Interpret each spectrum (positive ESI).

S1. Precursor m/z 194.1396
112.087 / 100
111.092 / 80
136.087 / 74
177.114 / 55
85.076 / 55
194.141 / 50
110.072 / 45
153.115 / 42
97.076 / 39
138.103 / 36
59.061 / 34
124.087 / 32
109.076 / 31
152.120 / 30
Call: Composition C9H16N5+; not identified further. Confidence 0.99. tR 412 s.
Peaks: m/z 194.141 C9H16N5+ (precursor); m/z 138.103 C7H12N3+ (loss of C2H4N2); m/z 136.087 C7H10N3+ (loss of C2H6N2); m/z 124.087 C6H10N3+ (loss of C3H6N2); m/z 112.087 C5H10N3+ (loss of C4H6N2); m/z 111.092 C6H11N2+ (loss of C3H5N3); m/z 110.072 C5H8N3+ (loss of C4H8N2); m/z 109.076 C6H9N2+ (loss of C3H7N3); m/z 97.076 C5H9N2+ (loss of C4H7N3); m/z 85.076 C4H9N2+; m/z 59.061 C2H7N2+

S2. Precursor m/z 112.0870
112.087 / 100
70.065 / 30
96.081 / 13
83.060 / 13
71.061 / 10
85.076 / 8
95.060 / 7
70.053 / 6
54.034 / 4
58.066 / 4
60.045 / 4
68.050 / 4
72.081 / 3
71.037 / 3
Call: Composition C5H10N3+; not identified further. Confidence 1.00. tR 427 s.
Peaks: m/z 112.087 C5H10N3+ (precursor); m/z 95.060 C5H7N2+ (loss of NH3); m/z 85.076 C4H9N2+ (loss of HCN); m/z 83.060 C4H7N2+ (loss of CH3N); m/z 72.081 C4H10N+ (loss of CN2); m/z 71.061 C3H7N2+ (loss of C2H3N); m/z 70.065 C4H8N+ (loss of CH2N2); m/z 68.050 C4H6N+ (loss of CH4N2); m/z 58.066 C3H8N+ (loss of C2H2N2); m/z 54.034 C3H4N+ (loss of C2H6N2)

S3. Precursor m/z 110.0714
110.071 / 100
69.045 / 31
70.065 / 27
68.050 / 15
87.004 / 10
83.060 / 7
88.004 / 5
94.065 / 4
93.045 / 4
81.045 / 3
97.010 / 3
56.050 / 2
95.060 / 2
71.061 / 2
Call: Composition C5H8N3+; not identified further. Confidence 1.00. tR 429 s.
Peaks: m/z 110.071 C5H8N3+ (precursor); m/z 93.045 C5H5N2+ (loss of NH3); m/z 83.060 C4H7N2+ (loss of HCN); m/z 81.045 C4H5N2+ (loss of CH3N); m/z 71.061 C3H7N2+ (loss of C2HN); m/z 70.065 C4H8N+ (loss of CN2); m/z 69.045 C3H5N2+ (loss of C2H3N); m/z 68.050 C4H6N+ (loss of CH2N2); m/z 56.050 C3H6N+ (loss of C2H2N2)

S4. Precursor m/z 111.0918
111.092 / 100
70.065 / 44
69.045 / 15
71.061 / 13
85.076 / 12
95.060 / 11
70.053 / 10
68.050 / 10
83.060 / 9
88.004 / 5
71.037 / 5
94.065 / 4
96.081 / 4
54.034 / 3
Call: Composition C6H11N2+; not identified further. Confidence 1.00. tR 432 s.
Peaks: m/z 111.092 C6H11N2+ (precursor); m/z 95.060 C5H7N2+ (loss of CH4); m/z 94.065 C6H8N+ (loss of NH3); m/z 85.076 C4H9N2+ (loss of C2H2); m/z 83.060 C4H7N2+ (loss of C2H4); m/z 71.061 C3H7N2+ (loss of C3H4); m/z 70.065 C4H8N+ (loss of C2H3N); m/z 69.045 C3H5N2+ (loss of C3H6); m/z 68.050 C4H6N+ (loss of C2H5N); m/z 54.034 C3H4N+ (loss of C3H7N)

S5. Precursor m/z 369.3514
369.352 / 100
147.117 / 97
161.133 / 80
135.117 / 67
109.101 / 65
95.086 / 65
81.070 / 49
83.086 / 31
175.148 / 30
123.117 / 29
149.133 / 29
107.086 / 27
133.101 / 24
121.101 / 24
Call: Composition C27H45+; not identified further. Likely class: Steroids and steroid derivatives. Confidence 1.00. tR 443 s.
Peaks: m/z 369.352 C27H45+ (precursor); m/z 175.148 C13H19+; m/z 161.133 C12H17+; m/z 149.133 C11H17+; m/z 147.117 C11H15+; m/z 135.117 C10H15+; m/z 133.101 C10H13+; m/z 123.117 C9H15+; m/z 121.101 C9H13+; m/z 109.101 C8H13+; m/z 107.086 C8H11+; m/z 95.086 C7H11+; m/z 83.086 C6H11+; m/z 81.070 C6H9+

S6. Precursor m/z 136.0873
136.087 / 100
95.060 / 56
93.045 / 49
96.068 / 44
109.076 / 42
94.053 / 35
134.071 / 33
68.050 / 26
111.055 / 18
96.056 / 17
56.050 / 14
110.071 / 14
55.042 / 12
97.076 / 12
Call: Composition C7H10N3+; not identified further. Confidence 0.94. tR 448 s.
Peaks: m/z 136.087 C7H10N3+ (precursor); m/z 110.071 C5H8N3+ (loss of C2H2); m/z 109.076 C6H9N2+ (loss of HCN); m/z 97.076 C5H9N2+ (loss of C2HN); m/z 96.056 C4H6N3+ (loss of C3H4); m/z 95.060 C5H7N2+ (loss of C2H3N); m/z 94.053 C5H6N2+•; m/z 93.045 C5H5N2+ (loss of C2H5N); m/z 68.050 C4H6N+ (loss of C3H4N2); m/z 56.050 C3H6N+ (loss of C4H4N2)

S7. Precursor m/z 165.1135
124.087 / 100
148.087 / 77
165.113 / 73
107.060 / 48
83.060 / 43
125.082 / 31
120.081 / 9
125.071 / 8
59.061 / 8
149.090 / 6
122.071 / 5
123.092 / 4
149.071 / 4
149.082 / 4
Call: Composition C8H13N4+; not identified further. Confidence 1.00. tR 465 s.
Peaks: m/z 165.113 C8H13N4+ (precursor); m/z 148.087 C8H10N3+ (loss of NH3); m/z 125.082 C5H9N4+ (loss of C3H4); m/z 124.087 C6H10N3+ (loss of C2H3N); m/z 123.092 C7H11N2+ (loss of CH2N2); m/z 122.071 C6H8N3+ (loss of C2H5N); m/z 107.060 C6H7N2+ (loss of C2H6N2); m/z 83.060 C4H7N2+ (loss of C4H6N2); m/z 59.061 C2H7N2+

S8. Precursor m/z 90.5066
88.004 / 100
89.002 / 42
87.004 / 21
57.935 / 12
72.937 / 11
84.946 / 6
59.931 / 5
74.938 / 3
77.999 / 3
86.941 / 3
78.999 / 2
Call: Unknown. tR 467 s.

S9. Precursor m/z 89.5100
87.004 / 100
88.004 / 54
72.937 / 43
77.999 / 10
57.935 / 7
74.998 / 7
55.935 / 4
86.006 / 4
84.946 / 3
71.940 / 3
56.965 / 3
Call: No annotation. tR 469 s.

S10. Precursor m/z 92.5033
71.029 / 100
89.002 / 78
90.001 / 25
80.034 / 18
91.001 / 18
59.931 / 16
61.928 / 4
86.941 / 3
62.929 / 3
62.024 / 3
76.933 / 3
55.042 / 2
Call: No confident match or formula. tR 470 s.

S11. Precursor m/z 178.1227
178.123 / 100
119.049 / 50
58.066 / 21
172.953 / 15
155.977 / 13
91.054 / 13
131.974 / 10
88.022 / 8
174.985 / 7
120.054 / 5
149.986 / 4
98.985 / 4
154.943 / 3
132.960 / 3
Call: Composition C11H16NO+; not identified further. Confidence 0.99. tR 515 s.
Candidates for C11H16NO [M]+, with the chance of each: (2-formylphenyl)methyl-trimethylazanium, C[N+](C)(C)Cc1ccccc1C=O, p=0.30; (3-formylphenyl)methyl-trimethylazanium, C[N+](C)(C)Cc1cccc(C=O)c1, p=0.27; trimethyl(phenacyl)azanium, C[N+](C)(C)CC(=O)c1ccccc1, p=0.10; (4-formylphenyl)methyl-trimethylazanium, C[N+](C)(C)Cc1ccc(C=O)cc1, p=0.08; not listed, p=0.25
Peaks: m/z 178.123 C11H16NO+ (precursor); m/z 119.049 C8H7O+ (loss of C3H9N); m/z 91.054 C7H7+ (loss of C4H9NO); m/z 58.066 C3H8N+

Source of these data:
Sample origin: Mus musculus
MS platform: Q Exactive
Health: healthy
Material: feces
Method: RPLC positive mode Q Exactive
Time: age 14 weeks
Treatment: air (control)
Genotype: Ldlr knockout
Medium: high-fat diet
Study: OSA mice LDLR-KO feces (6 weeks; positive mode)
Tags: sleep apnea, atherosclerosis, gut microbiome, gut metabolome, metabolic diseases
